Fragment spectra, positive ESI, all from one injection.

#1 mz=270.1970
# Dominant (50-100%)
149.108 [C9H13N2+]
# Minor (5-20%)
105.070 [C8H9+] / 150.110 / 125.071
# Trace (0-5%)
108.069 / 134.084 / 270.197 [C17H24N3+ (precursor)] / 133.078
Result: Composition C17H24N3+; not identified further. Estimated probability 0.98. Retention time: 3.8 min.

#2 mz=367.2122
# Dominant (50-100%)
267.174 [C19H23O+] / 285.185 [C19H25O2+ loss of CH6O4] / 349.203
# Major (20-50%)
313.180 [C20H25O3+ loss of 3 H2O] / 199.149 / 239.180 [C18H23+] / 109.101 [C8H13+] / 111.080 [C7H11O+] / 147.117 [C11H15+] / 331.192 / 143.085 [C11H11+] / 137.097 / 209.131 / 131.086 [C10H11+] / 268.177 / 286.187 / 139.077 / 257.187 / 133.101 [C10H13+] / 145.100 [C11H13+] / 149.097 / 249.165 / 211.149 / 195.104 / 157.101 [C12H13+]
# Minor (5-20%)
119.084 / 159.117 [C12H15+] / 207.116 / 201.163 [C15H21+] / 350.205 / 121.100 [C9H13+] / 95.086 [C7H11+] / 105.069 / 175.113 / 255.173 / 121.069
Result: Likely formula C20H30O6 ([M+H]+, ion C20H31O6+). Estimated probability 0.93. Retention time: 3.9 min.

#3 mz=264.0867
# Dominant (50-100%)
204.066 [C11H10NO3+ loss of C2H4O2]
# Major (20-50%)
158.059 [C10H8NO+] / 130.064 [C9H8N+] / 186.054 [C11H8NO2+ loss of C2H6O3]
# Minor (5-20%)
103.054 [C8H7+] / 232.062 / 131.048 [C9H7O+] / 168.047 / 246.077 [C13H12NO4+ loss of H2O] / 116.045 / 140.047 / 119.051 / 205.068
# Trace (0-5%)
143.049 [C10H7O+] / 144.081 [C10H10N+] / 115.054 [C9H7+] / 221.097 / 163.128 / 180.026 / 159.060
Result: Likely formula C13H13NO5 ([M+H]+, ion C13H14NO5+). Estimated probability 0.98. Retention time: 3.9 min.

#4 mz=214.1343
# Dominant (50-100%)
214.134 [C13H16N3+ (precursor)] / 197.107 [C13H13N2+ loss of NH3]
# Minor (5-20%)
155.085 [C12H11+ loss of CH5N3] / 144.080 [C10H10N+ loss of C3H6N2] / 143.074 [C10H9N+•] / 180.081 / 172.087 [C10H10N3+ loss of C3H6] / 172.112 [C12H14N+ loss of CH2N2] / 153.070 [C12H9+ loss of CH7N3] / 198.110 / 157.089 / 170.096 [C12H12N+ loss of CH4N2]
# Trace (0-5%)
156.082 / 129.070 [C10H9+ loss of C3H7N3] / 117.069 [C9H9+ loss of C4H7N3] / 115.053 [C9H7+ loss of C4H9N3] / 130.067 / 128.062 / 91.055 [C7H7+] / 154.076 / 168.081 [C12H10N+ loss of CH6N2] / 182.084 / 187.120 / 104.049 / 169.088 / 145.078 / 181.085 / 186.098 / 195.093 / 185.108 / 152.060 / 106.064 / 141.067 / 118.064 / 212.120 / 132.081
Result: Likely formula C13H15N3 ([M+H]+, ion C13H16N3+). Estimated probability 0.99. Retention time: 4.0 min.

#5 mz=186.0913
# Dominant (50-100%)
141.070 [C11H9+ loss of CH3NO] / 167.073 [C12H9N+•] / 115.054 [C9H7+ loss of C3H5NO] / 168.080 [C12H10N+ loss of H2O]
# Major (20-50%)
169.065 [C12H9O+ loss of NH3] / 186.092 [C12H12NO+ (precursor)]
# Minor (5-20%)
91.055 [C7H7+ loss of C5H5NO] / 143.074 / 142.075 / 116.059 / 156.078 / 109.052 / 166.061 / 124.019 / 157.083
# Trace (0-5%)
152.061
Result: Composition C12H12NO+; not identified further. Estimated probability 1.00. Retention time: 4.1 min.

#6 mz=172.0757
# Dominant (50-100%)
154.065 [C11H8N+ loss of H2O] / 155.061 / 172.076 [C11H10NO+ (precursor)]
# Minor (5-20%)
127.054 [C10H7+ loss of CH3NO] / 145.065 [C10H9O+ loss of HCN] / 153.056 / 146.060 [C9H8NO+ loss of C2H2] / 128.049 [C9H6N+ loss of C2H4O] / 156.064
# Trace (0-5%)
170.061 / 155.023
Result: Likely formula C11H9NO ([M+H]+, ion C11H10NO+). Estimated probability 1.00. Retention time: 4.1 min.
Structure candidates for C11H9NO [M+H]+, most likely first: 6-phenyl-1H-pyridin-2-one, O=c1cccc(-c2ccccc2)[nH]1: 0.08; 5-phenyl-1H-pyridin-2-one, O=c1ccc(-c2ccccc2)c[nH]1: 0.05; other: 0.87

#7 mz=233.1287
# Dominant (50-100%)
215.118 [C13H15N2O+ loss of H2O] / 187.124 [C12H15N2+ loss of CH2O2]
# Major (20-50%)
172.100 / 146.060 [C9H8NO+ loss of C4H9NO] / 135.092 [C8H11N2+ loss of C5H6O2] / 173.107
# Minor (5-20%)
192.067 / 118.065 [C8H8N+] / 174.055 [C10H8NO2+ loss of C3H9N] / 171.093 / 216.122 / 233.130 [C13H17N2O2+ (precursor)] / 159.091 [C10H11N2+ loss of C3H6O2] / 121.076 [C7H9N2+] / 157.077 [C10H9N2+ loss of C3H8O2] / 200.095 / 117.059 / 146.095 / 188.125 / 136.099 / 158.087 / 160.099 / 91.053 / 131.073 / 145.076 [C9H9N2+ loss of C4H8O2]
# Trace (0-5%)
161.108 [C10H13N2+ loss of C3H4O2] / 174.110 / 193.068 / 147.044 [C9H7O2+ loss of C4H10N2] / 128.048 / 153.104 / 175.122 [C11H15N2+ loss of C2H2O2] / 147.091 [C9H11N2+ loss of C4H6O2] / 147.063 / 132.081 / 104.052
Result: Likely formula C13H16N2O2 ([M+H]+, ion C13H17N2O2+). Estimated probability 0.95. Retention time: 4.2 min.
Structure candidates for C13H16N2O2 [M+H]+, most likely first: Cc1nc(C)c(Cc2ccc(CO)o2)nc1C (in silico): 0.12; 1-(furan-2-yl)-2-(3,5,6-trimethylpyrazin-2-yl)ethanol, Cc1nc(C)c(CC(O)c2ccco2)nc1C: 0.04; other: 0.84

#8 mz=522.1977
# Dominant (50-100%)
97.028 [C5H5O2+] / 220.060 [C11H10NO4+]
# Minor (5-20%)
400.124 [C17H22NO10+] / 254.066 [C11H12NO6+] / 124.039 [C6H6NO2+] / 238.071 [C11H12NO5+] / 106.029 [C6H4NO+] / 221.064 / 98.032
# Trace (0-5%)
401.126 / 256.082 / 196.060 / 280.083 / 255.070 / 334.091 / 239.074 / 125.041 / 322.092
Result: Likely formula C25H31NO11 ([M+H]+, ion C25H32NO11+). Estimated probability 0.96. Retention time: 4.2 min.
Structure candidates for C25H31NO11 [M+H]+, most likely first: O=C(OCC1(O)COC(OC2C(OCCc3ccccc3)OC(CO)C(O)C2O)C1O)c1cccnc1 (in silico): 0.17; other: 0.83

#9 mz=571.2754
# Dominant (50-100%)
285.185 [C19H25O2+] / 137.096 [C9H13O+] / 331.191 [C20H27O4+] / 349.202 [C20H29O5+] / 267.175 [C19H23O+] / 313.180 [C20H25O3+] / 367.212 [C20H31O6+]
# Major (20-50%)
275.200 [C18H27O2+] / 187.061 [C8H11O5+] / 257.190 [C18H25O+] / 303.195 [C19H27O3+] / 165.092 [C10H13O2+] / 286.189 / 195.102 [C11H15O3+] / 127.039 [C6H7O3+]
# Minor (5-20%)
332.195 / 239.180 [C18H23+] / 268.178 / 205.070 [C8H13O6+] / 350.205 / 109.029 [C6H5O2+] / 368.216 / 314.183 / 119.086 / 145.050 [C6H9O4+] / 295.169 [C20H23O2+] / 199.149 / 139.075 [C8H11O2+] / 249.165 / 109.101 [C8H13+] / 304.198 / 147.117 [C11H15+] / 245.154 [C16H21O2+] / 149.095 [C10H13O+] / 167.072 / 276.206
Result: Likely formula C28H42O12 ([M+H]+, ion C28H43O12+). Estimated probability 0.95. Retention time: 4.3 min.

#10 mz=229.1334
# Dominant (50-100%)
122.084 [C7H10N2+•]
# Major (20-50%)
229.133 [C14H17N2O+ (precursor)] / 107.049 [C7H7O+] / 123.089
# Minor (5-20%)
121.076 [C7H9N2+] / 182.098
# Trace (0-5%)
213.099 / 135.089 / 183.094 / 80.052 / 186.090
Result: Likely formula C14H16N2O ([M+H]+, ion C14H17N2O+). Estimated probability 0.99. Retention time: 4.5 min.

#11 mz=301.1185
# Dominant (50-100%)
195.092 [C13H11N2+]
# Major (20-50%)
287.102 [C15H15N2O4+ loss of CH2]
# Minor (5-20%)
259.108 [C14H15N2O3+ loss of C2H2O] / 241.097 [C14H13N2O2+ loss of C2H4O2] / 196.095 / 150.043 [C7H6N2O2+•] / 168.081 [C12H10N+] / 178.065 [C13H8N+] / 213.102 [C13H13N2O+ loss of C3H4O3] / 269.092 [C15H13N2O3+ loss of CH4O]
# Trace (0-5%)
167.072 / 288.105 / 169.078 / 260.111 / 104.037 / 242.101 / 215.083 / 131.049 / 179.068 / 181.076 / 197.101 / 141.071 / 223.086 / 151.046 / 120.081 / 103.055 / 182.033 / 185.109
Result: Likely formula C16H16N2O4 ([M+H]+, ion C16H17N2O4+). Likely class: Carboxylic acids and derivatives. Estimated probability 1.00. Retention time: 4.5 min.
Structure candidates for C16H16N2O4 [M+H]+, most likely first: COC(=O)c1ccc(NC(Cc2ccccc2)C(=O)O)cn1 (in silico): 0.22; other: 0.78

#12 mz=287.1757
# Dominant (50-100%)
269.165 [C17H21N2O+ loss of H2O] / 287.176 [C17H23N2O2+ (precursor)] / 213.138 [C14H17N2+ loss of C3H6O2] / 122.083 [C7H10N2+•]
# Major (20-50%)
159.091 [C10H11N2+] / 160.099 [C10H12N2+•] / 251.154 [C17H19N2+ loss of 2 H2O] / 135.092 [C8H11N2+] / 178.110 [C10H14N2O+•] / 163.086 [C9H11N2O+] / 121.076 [C7H9N2+]
# Minor (5-20%)
270.168 / 212.130 [C14H16N2+•] / 225.141 / 214.144 / 165.102 [C9H13N2O+] / 123.085 / 239.156 / 147.092 [C9H11N2+] / 164.095 / 136.097 / 196.118 / 109.075 [C6H9N2+] / 148.101 / 150.113 / 182.100 / 149.107 [C9H13N2+] / 161.107 [C10H13N2+]
# Trace (0-5%)
145.078 / 226.148 / 252.159 / 179.115 / 269.109 / 134.085 / 211.122 / 241.164
Result: Likely formula C17H22N2O2 ([M+H]+, ion C17H23N2O2+). Estimated probability 0.99. Retention time: 4.7 min.

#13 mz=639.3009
# Dominant (50-100%)
315.195 [C20H27O3+] / 127.039 [C6H7O3+] / 145.050 [C6H9O4+]
# Major (20-50%)
316.199 / 271.206 [C19H27O+] / 297.188 / 103.039 [C4H7O3+]
# Minor (5-20%)
253.197 / 307.101 [C12H19O9+] / 269.190 [C19H25O+] / 205.071 [C8H13O6+] / 163.060 [C6H11O5+] / 85.028 [C4H5O2+] / 223.145 / 241.194 / 241.162 / 269.158 / 298.191 / 285.182 / 146.060 / 271.083
Result: Composition C32H47O13+; not identified further. Estimated probability 0.93. Retention time: 4.9 min.

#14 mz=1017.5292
# Dominant (50-100%)
189.076 [C8H13O5+] / 437.341 [C30H45O2+] / 455.353 [C30H47O3+]
# Major (20-50%)
129.054 [C6H9O3+] / 419.332 [C30H43O+]
# Minor (5-20%)
438.344 / 456.353 / 141.017 [C6H5O4+] / 111.043 / 625.409 [C38H57O7+] / 473.361 [C30H49O4+] / 420.336 / 421.345 [C30H45O+] / 643.424 [C31H63O13+] / 145.051 / 190.080 / 159.027 / 171.067 / 231.175 [C16H23O+] / 439.354 / 457.360 / 407.332 [C29H43O+] / 644.428
# Trace (0-5%)
626.413 / 201.166 / 613.373 [C36H53O8+] / 205.159 / 163.060 / 425.340 / 249.185 / 347.102 / 595.361 / 474.367 / 379.297 / 397.313 / 607.400
Result: Likely formula C50H80O21 ([M+H]+, ion C50H81O21+). Likely class: Prenol lipids. Estimated probability 0.92. Retention time: 4.9 min.

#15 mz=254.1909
# Dominant (50-100%)
105.070 [C8H9+]
# Major (20-50%)
254.191 [C18H24N+ (precursor)]
# Minor (5-20%)
103.055 [C8H7+] / 106.073
# Trace (0-5%)
79.055 [C6H7+] / 150.124 / 252.173 / 207.107
Result: Composition C18H24N+; not identified further. Estimated probability 0.99. Retention time: 4.9 min.

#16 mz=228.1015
# Dominant (50-100%)
210.091 [C14H12NO+ loss of H2O] / 182.096 [C13H12N+ loss of CH2O2]
# Minor (5-20%)
115.054 [C9H7+] / 167.075 / 170.059 [C11H8NO+ loss of C3H6O] / 155.086 / 211.098 / 154.067 / 165.069 [C13H9+ loss of CH5NO2] / 183.105 / 228.104 [C14H14NO2+ (precursor)] / 170.094 / 196.076 [C13H10NO+ loss of CH4O] / 153.072 / 181.086
# Trace (0-5%)
168.076
Result: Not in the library, but it fragments like 2-hydroxy-1-phenyl-5,6,7,8-tetrahydropyrrolizin-3-one (O=C1C(=O)N2CCCC2C1c1ccccc1) offset by +12.0000 = +C. That gives C14H13NO2 ([M+H]+). The scaffold is a hypothesis. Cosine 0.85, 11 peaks. Retention time: 5.0 min.

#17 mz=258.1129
# Dominant (50-100%)
172.076 [C11H10NO+ loss of C4H6O2]
# Major (20-50%)
198.092 [C13H12NO+ loss of C2H4O2]
# Minor (5-20%)
173.079 / 226.086 [C14H12NO2+ loss of CH4O]
# Trace (0-5%)
199.095 / 170.096
Result: Best ion formula, uncertain: C15H16NO3+. Estimated probability 0.58. Retention time: 5.2 min.

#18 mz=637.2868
# Dominant (50-100%)
285.186 [C19H25O2+] / 331.191 [C20H27O4+]
# Major (20-50%)
239.180 [C18H23+] / 127.039 [C6H7O3+] / 145.049 [C6H9O4+] / 286.189
# Minor (5-20%)
103.038 [C4H7O3+] / 332.194 / 240.182 / 257.193 / 163.060 [C6H11O5+] / 313.179 [C20H25O3+] / 273.186 [C18H25O2+] / 187.064 / 97.029 [C5H5O2+]
# Trace (0-5%)
109.030 / 307.106 / 267.177 / 271.082 / 85.027 / 241.192 / 353.235 / 211.150 / 128.044 / 287.192 / 99.045 / 205.070 / 242.199 / 258.190
Result: Composition C32H45O13+; not identified further. Estimated probability 0.95. Retention time: 5.2 min.

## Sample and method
Source given for the study: food metagenome
Acquired on: maXis
Material: peanut butter
Setting: food
Extract: ethanol
Method: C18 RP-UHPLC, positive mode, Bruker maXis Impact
Food type: Peanut_butter_reduced_sugar
Project: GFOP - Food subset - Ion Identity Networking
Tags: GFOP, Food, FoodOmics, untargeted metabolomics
